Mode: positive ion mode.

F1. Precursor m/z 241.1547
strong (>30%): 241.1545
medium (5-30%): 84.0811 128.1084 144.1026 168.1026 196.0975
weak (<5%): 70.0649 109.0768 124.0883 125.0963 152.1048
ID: The ion is C12H21N2O3+. (p = 0.95). RT = 26 s.
Annotated peaks: 70.0649: C4H8N+ (C8H13NO3 lost); 84.0811: C5H10N+ (C7H11NO3 lost); 109.0768: C6H9N2+ (C6H12O3 lost); 125.0963: C8H13O+ (C4H8N2O2 lost); 144.1026: C7H14NO2+ (C5H7NO lost); 168.1026: C9H14NO2+ (C3H7NO lost); 196.0975: C10H14NO3+ (C2H7N lost); 241.1545: precursor

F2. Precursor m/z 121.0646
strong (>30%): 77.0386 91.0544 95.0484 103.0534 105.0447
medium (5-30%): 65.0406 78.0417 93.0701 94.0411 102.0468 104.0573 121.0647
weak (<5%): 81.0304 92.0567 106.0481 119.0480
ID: The ion is C8H9O+. (p = 1.00). RT = 21 s.
Annotated peaks: 77.0386: C6H5+ (C2H4O lost); 91.0544: C7H7+ (CH2O lost); 93.0701: C7H9+ (CO lost); 94.0411: C6H6O+•; 95.0484: C6H7O+ (C2H2 lost); 102.0468: C8H6+•; 103.0534: C8H7+ (H2O lost); 121.0647: precursor

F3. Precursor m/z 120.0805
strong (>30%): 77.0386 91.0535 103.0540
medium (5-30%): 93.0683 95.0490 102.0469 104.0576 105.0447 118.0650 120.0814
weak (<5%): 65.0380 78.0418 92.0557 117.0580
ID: The ion is C8H10N+. (p = 1.00). RT = 35 s.
Annotated peaks: 77.0386: C6H5+ (C2H5N lost); 91.0535: C7H7+ (CH3N lost); 102.0469: C8H6+•; 103.0540: C8H7+ (NH3 lost); 120.0814: precursor

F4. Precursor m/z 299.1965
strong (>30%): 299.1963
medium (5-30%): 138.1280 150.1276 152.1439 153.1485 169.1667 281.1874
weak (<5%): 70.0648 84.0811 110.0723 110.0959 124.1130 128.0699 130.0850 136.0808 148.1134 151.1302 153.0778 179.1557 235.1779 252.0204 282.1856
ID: C15H27N2O4+; most likely C15H26N2O4 as [M+H]+. No structure assigned. (p = 0.96). RT = 27 s.
Candidates for C15H26N2O4 [M+H]+, with the chance of each: 16% O=C(O)CCC(O)C(=O)NCC1CCCN2CCCCC12 (in silico); 3% O=C(CC(O)CO)C(=O)NCC1CCCN2CCCCC12 (in silico); 81% none of these
Annotated peaks: 70.0648: C4H8N+; 84.0811: C5H10N+; 110.0959: C7H12N+ (C8H15NO4 lost); 128.0699: C6H10NO2+ (C9H17NO2 lost); 138.1280: C9H16N+ (C6H11NO4 lost); 150.1276: C10H16N+ (C5H11NO4 lost); 152.1439: C10H18N+ (C5H9NO4 lost); 299.1963: precursor

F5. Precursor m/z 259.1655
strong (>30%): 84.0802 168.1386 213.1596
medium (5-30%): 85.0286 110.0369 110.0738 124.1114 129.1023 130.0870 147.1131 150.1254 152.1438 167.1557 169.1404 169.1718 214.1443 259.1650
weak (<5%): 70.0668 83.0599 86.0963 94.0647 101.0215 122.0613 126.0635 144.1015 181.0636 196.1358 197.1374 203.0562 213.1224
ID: C12H23N2O4+; most likely C12H22N2O4 as [M+H]+. No structure assigned. (p = 0.92). RT = 19 s.
Annotated peaks: 83.0599: C4H7N2+ (C8H16O4 lost); 84.0802: C5H10N+ (C7H13NO4 lost); 85.0286: C4H5O2+ (C8H18N2O2 lost); 110.0369: C6H6O2+•; 124.1114: C8H14N+ (C4H9NO4 lost); 129.1023: C6H13N2O+ (C6H10O3 lost); 130.0870: C6H12NO2+ (C6H11NO2 lost); 144.1015: C7H14NO2+ (C5H9NO2 lost); 147.1131: C6H15N2O2+ (C6H8O2 lost); 152.1438: C10H18N+ (C2H5NO4 lost); 168.1386: C10H18NO+ (C2H5NO3 lost); 213.1224: C10H17N2O3+ (C2H6O lost); 213.1596: C11H21N2O2+ (CH2O2 lost); 214.1443: C11H20NO3+ (CH3NO lost); 259.1650: precursor

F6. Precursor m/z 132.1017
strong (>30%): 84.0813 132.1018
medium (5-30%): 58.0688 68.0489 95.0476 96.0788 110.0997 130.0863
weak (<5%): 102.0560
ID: The ion is C6H14NO2+. (p = 0.99). RT = 15 s.
Candidates for C6H13NO2 [M+H]+, with the chance of each: 12% 4-(2-Hydroxyethyl)morpholine, OCCN1CCOCC1; 7% [1-(hydroxymethyl)pyrrolidin-1-ium-1-yl]methanolate, [O-]C[N+]1(CO)CCCC1; 81% none of these
Annotated peaks: 68.0489: C4H6N+ (C2H8O2 lost); 84.0813: C5H10N+ (CH4O2 lost); 132.1018: precursor

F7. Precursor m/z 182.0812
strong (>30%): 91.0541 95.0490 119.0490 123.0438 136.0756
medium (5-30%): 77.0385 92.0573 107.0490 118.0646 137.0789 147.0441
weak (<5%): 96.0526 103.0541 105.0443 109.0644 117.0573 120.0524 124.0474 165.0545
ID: Putatively Tyrosine (C9H11NO3, [M+H]+): NC(Cc1ccc(O)cc1)C(=O)O. RT = 20 s.
Annotated peaks: 77.0385: C6H5+ phenyl; 91.0541: C7H7+ benzyl/tropylium; 95.0490: C6H7O+ (piece *c1ccc(O)cc1); 103.0541: C8H7+ (CH5NO3 lost); 107.0490: C7H7O+ hydroxybenzyl; 109.0644: C7H9O+ (piece *Cc1ccc(O)cc1); 118.0646: C8H8N+ (CH2O2 + H2O lost); 119.0490: C8H7O+ (CH5NO2 lost); 123.0438: C7H7O2+ (C2H5NO lost); 136.0756: C8H10NO+ tyrosine immonium; 147.0441: C9H7O2+ (H2O + NH3 lost); 165.0545: C9H9O3+ (NH3 lost)

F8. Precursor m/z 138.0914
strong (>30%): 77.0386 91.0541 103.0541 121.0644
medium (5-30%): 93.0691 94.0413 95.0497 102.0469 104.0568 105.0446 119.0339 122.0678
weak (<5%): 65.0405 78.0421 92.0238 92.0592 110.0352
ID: Putatively Tyramine (C8H11NO, [M+H]+): NCCc1ccc(O)cc1 Ambiguous: m-Tyramine (NCCc1cccc(O)c1) fits too. RT = 23 s.
Annotated peaks: 77.0386: C6H5+ (C2H7NO lost); 91.0541: C7H7+ (CH5NO lost); 93.0691: C7H9+ (CH3NO lost); 95.0497: C6H7O+ (C2H5N lost); 103.0541: C8H7+ (H2O + NH3 lost); 121.0644: C8H9O+ (NH3 lost)

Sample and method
Organism: Acinonyx jubatus
Mass spectrometer: maXis
Material: feces
Health: healthy
Time: day 5 of diet change
Project: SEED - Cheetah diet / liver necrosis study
